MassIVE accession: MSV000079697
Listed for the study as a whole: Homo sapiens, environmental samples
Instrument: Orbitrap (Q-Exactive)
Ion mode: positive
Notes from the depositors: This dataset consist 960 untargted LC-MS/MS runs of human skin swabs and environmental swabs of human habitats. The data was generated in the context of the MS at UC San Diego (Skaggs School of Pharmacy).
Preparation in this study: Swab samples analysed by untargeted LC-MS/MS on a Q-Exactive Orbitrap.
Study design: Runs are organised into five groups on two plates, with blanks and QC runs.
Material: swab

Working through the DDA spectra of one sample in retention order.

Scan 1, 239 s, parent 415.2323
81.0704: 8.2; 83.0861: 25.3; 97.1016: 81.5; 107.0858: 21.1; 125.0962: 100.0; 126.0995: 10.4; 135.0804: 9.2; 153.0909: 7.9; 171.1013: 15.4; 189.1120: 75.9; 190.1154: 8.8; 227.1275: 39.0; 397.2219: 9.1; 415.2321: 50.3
Composition C21H35O8+; not identified further.
Annotated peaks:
  m/z 81.0704 C6H9+
  m/z 83.0861 C6H11+
  m/z 97.1016 C7H13+
  m/z 107.0858 C8H11+
  m/z 125.0962 C8H13O+
  m/z 135.0804 C9H11O+
  m/z 153.0909 C9H13O2+
  m/z 171.1013 C9H15O3+
  m/z 189.1120 C9H17O4+
  m/z 227.1275 C12H19O4+
  m/z 397.2219 C21H33O7+ (loss of H2O)
  m/z 415.2321 C21H35O8+ precursor

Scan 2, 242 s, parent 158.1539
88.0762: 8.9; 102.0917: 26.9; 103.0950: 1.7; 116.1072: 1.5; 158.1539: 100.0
Ion C9H20NO+, likely [M+H]+ of C9H19NO; structure open.
Structure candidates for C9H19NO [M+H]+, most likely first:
  Nonanamide, CCCCCCCCC(N)=O: 0.21
  N-butylpentanamide, CCCCNC(=O)CCCC: 0.06
  none of these: 0.73
Annotated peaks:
  m/z 88.0762 C4H10NO+ (loss of C5H10)
  m/z 102.0917 C5H12NO+ (loss of C4H8)
  m/z 116.1072 C6H14NO+ (loss of C3H6)
  m/z 158.1539 C9H20NO+ precursor

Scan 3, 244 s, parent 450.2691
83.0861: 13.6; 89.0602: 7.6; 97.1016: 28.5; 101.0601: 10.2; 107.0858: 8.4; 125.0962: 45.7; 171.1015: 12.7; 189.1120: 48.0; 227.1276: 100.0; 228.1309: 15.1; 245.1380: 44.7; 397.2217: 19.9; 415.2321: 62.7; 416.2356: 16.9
Ion formula probably C21H40NO9+.
Annotated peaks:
  m/z 83.0861 C6H11+
  m/z 89.0602 C4H9O2+
  m/z 97.1016 C7H13+
  m/z 101.0601 C5H9O2+
  m/z 107.0858 C8H11+
  m/z 125.0962 C8H13O+
  m/z 171.1015 C9H15O3+
  m/z 189.1120 C9H17O4+
  m/z 227.1276 C12H19O4+
  m/z 245.1380 C12H21O5+
  m/z 397.2217 C21H33O7+ (loss of 2 H2O + NH3)
  m/z 415.2321 C21H35O8+ (loss of H2O + NH3)

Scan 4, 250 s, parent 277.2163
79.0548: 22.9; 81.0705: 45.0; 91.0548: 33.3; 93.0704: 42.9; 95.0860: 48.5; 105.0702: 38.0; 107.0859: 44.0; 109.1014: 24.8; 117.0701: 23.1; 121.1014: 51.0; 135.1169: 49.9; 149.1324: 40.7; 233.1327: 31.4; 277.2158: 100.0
Composition C18H29O2+; not identified further.
Annotated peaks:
  m/z 79.0548 C6H7+
  m/z 81.0705 C6H9+
  m/z 91.0548 C7H7+
  m/z 93.0704 C7H9+
  m/z 95.0860 C7H11+
  m/z 105.0702 C8H9+
  m/z 107.0859 C8H11+
  m/z 109.1014 C8H13+
  m/z 117.0701 C9H9+
  m/z 121.1014 C9H13+
  m/z 135.1169 C10H15+
  m/z 149.1324 C11H17+
  m/z 277.2158 C18H29O2+ precursor

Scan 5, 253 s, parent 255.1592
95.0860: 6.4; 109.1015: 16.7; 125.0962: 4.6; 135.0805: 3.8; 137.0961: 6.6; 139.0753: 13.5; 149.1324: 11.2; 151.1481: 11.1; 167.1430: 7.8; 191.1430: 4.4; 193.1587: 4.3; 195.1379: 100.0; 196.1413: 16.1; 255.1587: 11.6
Composition C14H23O4+; not identified further.
Annotated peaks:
  m/z 95.0860 C7H11+
  m/z 109.1015 C8H13+
  m/z 125.0962 C8H13O+
  m/z 137.0961 C9H13O+
  m/z 139.0753 C8H11O2+
  m/z 149.1324 C11H17+
  m/z 151.1481 C11H19+
  m/z 167.1430 C11H19O+ (loss of C3H4O3)
  m/z 191.1430 C13H19O+ (loss of CH2O2 + H2O)
  m/z 193.1587 C13H21O+ (loss of CH2O3)
  m/z 195.1379 C12H19O2+ (loss of C2H4O2)
  m/z 255.1587 C14H23O4+ precursor

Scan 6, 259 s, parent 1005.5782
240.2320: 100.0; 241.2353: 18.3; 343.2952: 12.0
Unknown.

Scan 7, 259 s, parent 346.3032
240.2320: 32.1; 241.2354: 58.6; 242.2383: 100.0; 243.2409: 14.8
Unassigned.

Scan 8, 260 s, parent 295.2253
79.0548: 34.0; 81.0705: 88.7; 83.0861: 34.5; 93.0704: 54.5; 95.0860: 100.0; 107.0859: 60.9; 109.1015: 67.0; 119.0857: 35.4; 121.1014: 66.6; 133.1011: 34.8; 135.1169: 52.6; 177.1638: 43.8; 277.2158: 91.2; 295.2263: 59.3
Composition C18H31O3+; not identified further.
Annotated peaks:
  m/z 79.0548 C6H7+
  m/z 81.0705 C6H9+
  m/z 83.0861 C6H11+
  m/z 93.0704 C7H9+
  m/z 95.0860 C7H11+
  m/z 107.0859 C8H11+
  m/z 109.1015 C8H13+
  m/z 119.0857 C9H11+
  m/z 121.1014 C9H13+
  m/z 135.1169 C10H15+
  m/z 177.1638 C13H21+
  m/z 277.2158 C18H29O2+ (loss of H2O)
  m/z 295.2263 C18H31O3+ precursor
